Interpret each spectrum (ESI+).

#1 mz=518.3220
strong (>30%): 104.107 [C5H14NO+]
medium (5-30%): 86.096 [C5H12N+] 146.982 [C2H5NaO4P+] 313.273 [C19H37O3+] 459.247 [C21H41NaO7P+]
weak (<5%): 105.110 460.251 518.322 [precursor]
-> C24H50NO7P, seen as [M+Na]+: LPC 16:0. Branching and the place of the chain on the backbone are not determined. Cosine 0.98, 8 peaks. Elutes at 5.3 min.

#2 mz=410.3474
strong (>30%): 57.070 [C4H9+] 71.086 [C5H11+] 85.101 [C6H13+] 89.060 133.086 195.123 [C8H19O5+] 239.149 [C10H23O6+]
medium (5-30%): 83.086 [C6H11+] 90.977 177.112
-> C21H48NO6+; most likely C21H44O6 as [M+NH4]+. No structure assigned. Class: Organooxygen compounds. Confidence 0.96. Elutes at 5.6 min.
Ranked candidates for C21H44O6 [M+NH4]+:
  CCCCCCCCCCOCC(C)OCCOCCOCCOCCO (in silico), p=0.09
  CCCCCCCCCCOCCCOCCOCCOCCOCCO (in silico), p=0.05
  none of these, p=0.86

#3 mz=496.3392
strong (>30%): 104.107 [C5H14NO+] 184.073 [C5H15NO4P+]
medium (5-30%): 60.081 [C3H10N+] 86.096 [C5H12N+] 125.000 [C2H6O4P+] 185.077 496.339 [precursor]
weak (<5%): 105.110 313.274 [C19H37O3+] 478.328 [C24H49NO6P+]
-> Lipid: LPC 16:0 (C24H50NO7P, [M+H]+). The spectrum gives chain length, not branching or attachment site. Elutes at 5.4 min.

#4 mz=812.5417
strong (>30%): 184.073 [C5H15NO4P+]
medium (5-30%): 57.070 [C4H9+] 86.096 [C5H12N+] 91.054 [C7H7+] 93.070 [C7H9+] 95.086 [C7H11+] 104.107 [C5H14NO+] 125.000 [C2H6O4P+] 185.077 341.305 [C21H41O3+]
-> The ion is C44H79NO10P+. Confidence 0.97. Elutes at 5.3 min.

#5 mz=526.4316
strong (>30%): 57.070 [C4H9+] 71.086 [C5H11+] 89.060 133.086 341.305
medium (5-30%): 85.101 [C6H13+] 88.039 106.050 155.010 177.112
-> The ion is C27H60NO8+. Confidence 0.93. Elutes at 6.0 min.

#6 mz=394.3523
strong (>30%): 89.060 133.086 195.123 [C8H19O5+]
medium (5-30%): 107.070 [C4H11O3+] 151.096 [C6H15O4+] 177.112 196.126
weak (<5%): 57.070 90.063 134.089
-> C21H48NO5+; most likely C21H44O5 as [M+NH4]+. No structure assigned. Class: Organooxygen compounds. Confidence 0.98. Elutes at 6.3 min.
Ranked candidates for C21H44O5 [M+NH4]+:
  2-[2-[2-(2-tridecoxyethoxy)ethoxy]ethoxy]ethanol, CCCCCCCCCCCCCOCCOCCOCCOCCO, p=0.13
  2-[2-[2-(2-tridecan-7-yloxyethoxy)ethoxy]ethoxy]ethanol, CCCCCCC(CCCCCC)OCCOCCOCCOCCO, p=0.06
  CCCCCCCCCCCC(C)OCCOCCOCCOCCO (in silico), p=0.04
  none of these, p=0.77

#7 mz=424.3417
strong (>30%): 85.028 [C4H5O2+] 424.342 [precursor]
medium (5-30%): 60.081 [C3H10N+] 69.070 [C5H9+] 90.977 220.934
weak (<5%): 55.055 83.086 86.032 97.101
-> The ion is C25H46NO4+. Confidence 1.00. Elutes at 5.2 min.

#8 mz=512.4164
strong (>30%): 89.060 [C4H9O2+] 133.086 [C6H13O3+]
medium (5-30%): 177.112 [C8H17O4+] 327.201 [C14H31O8+]
weak (<5%): 87.044 90.063 134.089 239.149 283.175 328.204
-> C26H58NO8+; most likely C26H54O8 as [M+NH4]+. No structure assigned. Confidence 0.96. Elutes at 5.9 min.
Ranked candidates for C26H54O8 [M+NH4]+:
  Dodecylheptaglycol, CCCCCCCCCCCCOCCOCCOCCOCCOCCOCCOCCO, p=0.30
  CCCCCCCCCCC(C)OCCOCCOCCOCCOCCOCCOCCO (in silico), p=0.05
  none of these, p=0.65

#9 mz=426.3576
strong (>30%): 85.028 [C4H5O2+]
medium (5-30%): 60.081 [C3H10N+] 426.357 [precursor]
weak (<5%): 86.032 144.102
-> The ion is C25H48NO4+. Confidence 1.00. Elutes at 5.5 min.

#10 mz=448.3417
strong (>30%): 85.028 [C4H5O2+] 448.342 [precursor]
medium (5-30%): 60.081 [C3H10N+] 67.054 [C5H7+] 69.070 [C5H9+] 81.070 [C6H9+] 89.060 93.070 [C7H9+] 95.086 [C7H11+] 121.101 [C9H13+]
-> Lipid CAR 20:4 (C27H45NO4, [M+H]+), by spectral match. The chain is known only by its carbons and double bonds. Elutes at 5.2 min.

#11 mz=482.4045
strong (>30%): 57.070 [C4H9+] 71.086 [C5H11+] 85.101 [C6H13+] 89.060 133.086
medium (5-30%): 90.976 97.101 [C7H13+] 177.112 283.175 [C12H27O7+] 465.377 [C25H53O7+]
-> C25H56NO7+; most likely C25H52O7 as [M+NH4]+. No structure assigned. Confidence 0.99. Elutes at 6.0 min.
Ranked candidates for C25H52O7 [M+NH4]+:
  CCCCCCCCCCCCCOCCOCCOCCOCCOCCOCCO, p=0.30
  CC(C)CCCCCCCCCCOCCOCCOCCOCCOCCOCCO, p=0.11
  none of these, p=0.59

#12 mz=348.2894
strong (>30%): 62.060 [C2H8NO+] 90.977
medium (5-30%): 57.070 [C4H9+] 67.055 [C5H7+] 81.070 [C6H9+] 93.070 [C7H9+] 95.085 [C7H11+] 119.086 [C9H11+] 121.101 [C9H13+] 123.080 [C8H11O+]
-> NAE 20:4, C22H37NO2, [M+H]+; N-acylethanolamine by its class-specific fragments. Elutes at 5.9 min.

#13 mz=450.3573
strong (>30%): 85.028 [C4H5O2+] 450.358 [precursor]
medium (5-30%): 60.081 [C3H10N+] 67.054 [C5H7+] 81.070 [C6H9+] 90.977 95.085 [C7H11+] 109.101 [C8H13+] 144.102 [C7H14NO2+] 246.945
-> The ion is C27H48NO4+. Confidence 1.00. Elutes at 5.4 min.

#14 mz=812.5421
strong (>30%): 184.073 [C5H15NO4P+]
medium (5-30%): 57.070 [C4H9+] 86.096 [C5H12N+] 91.054 [C7H7+] 95.085 [C7H11+] 185.077 341.304 [C21H41O3+]
weak (<5%): 71.086 [C5H11+] 81.070 [C6H9+] 125.000 [C2H6O4P+]
-> [M+H]+ of PS 38:4, C44H78NO10P. Confidence 0.93. Elutes at 6.2 min.

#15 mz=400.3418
strong (>30%): 85.028 [C4H5O2+] 400.342 [precursor]
medium (5-30%): 60.081 [C3H10N+] 341.268 [C20H37O4+]
weak (<5%): 86.032 144.102
-> The ion is C23H46NO4+. Confidence 1.00. Elutes at 5.4 min.

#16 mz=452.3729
strong (>30%): 85.028 [C4H5O2+] 119.086 [C9H11+]
medium (5-30%): 71.086 [C5H11+] 89.060 90.977 133.086 165.048 283.175 289.173 452.374 [precursor]
-> The ion is C27H50NO4+. Class: Fatty Acyls. Confidence 0.98. Elutes at 5.6 min.

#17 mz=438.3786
strong (>30%): 89.060 133.086 239.149 [C10H23O6+]
medium (5-30%): 151.096 [C6H15O4+] 177.112 240.152
weak (<5%): 90.063 134.089 195.123 [C8H19O5+]
-> C23H52NO6+; most likely C23H48O6 as [M+NH4]+. No structure assigned. Confidence 0.90. Elutes at 6.3 min.
Ranked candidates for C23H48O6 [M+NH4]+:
  2-[2-[2-[2-(2-tridecoxyethoxy)ethoxy]ethoxy]ethoxy]ethanol, CCCCCCCCCCCCCOCCOCCOCCOCCOCCO, p=0.13
  CCCCCCCCCCCC(C)OCCOCCOCCOCCOCCO (in silico), p=0.08
  CCCCCCCC(CCCCC)OCCOCCOCCOCCOCCO, p=0.03
  none of these, p=0.76

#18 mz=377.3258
strong (>30%): 89.060 133.086 195.123 [C8H19O5+]
medium (5-30%): 90.977 107.070 [C4H11O3+] 151.096 [C6H15O4+] 177.112
weak (<5%): 57.070 [C4H9+] 90.063 196.126
-> C21H45O5+; most likely C21H44O5 as [M+H]+. No structure assigned. Class: Organooxygen compounds. Confidence 0.99. Elutes at 6.3 min.
Ranked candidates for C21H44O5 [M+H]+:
  2-[2-[2-(2-tridecoxyethoxy)ethoxy]ethoxy]ethanol, CCCCCCCCCCCCCOCCOCCOCCOCCO, p=0.46
  2-[2-[2-[2-(11-methyldodecoxy)ethoxy]ethoxy]ethoxy]ethanol, CC(C)CCCCCCCCCCOCCOCCOCCOCCO, p=0.03
  none of these, p=0.51

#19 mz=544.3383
strong (>30%): 104.107 [C5H14NO+]
medium (5-30%): 86.096 [C5H12N+] 146.982 [C2H5NaO4P+] 184.073 485.263 [C23H43NaO7P+]
weak (<5%): 105.110 339.290 [C21H39O3+] 341.206 486.268 544.338 [precursor]
-> [M+Na]+ of C26H52NO7P. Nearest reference: LPC 18:1; the fit is partial. Double-bond position and branching are not determined. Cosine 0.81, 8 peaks. Elutes at 5.4 min.

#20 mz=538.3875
strong (>30%): 104.107 [C5H14NO+] 184.073 [C5H15NO4P+]
medium (5-30%): 86.096 [C5H12N+] 89.060 105.111 109.101 [C8H13+] 116.892 135.151 175.901 228.103
-> LPC 19:0, C27H56NO7P, [M+H]+; lysophosphatidylcholine by its class-specific fragments. Branching and the place of the chain on the backbone are not determined. Elutes at 6.1 min.

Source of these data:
Organism: Mus sp.
MS platform: Q Exactive
This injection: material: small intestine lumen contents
Study: Mice GI lumen contents
Keywords: Metabolomics, Mice, Mice GI contents
Accession: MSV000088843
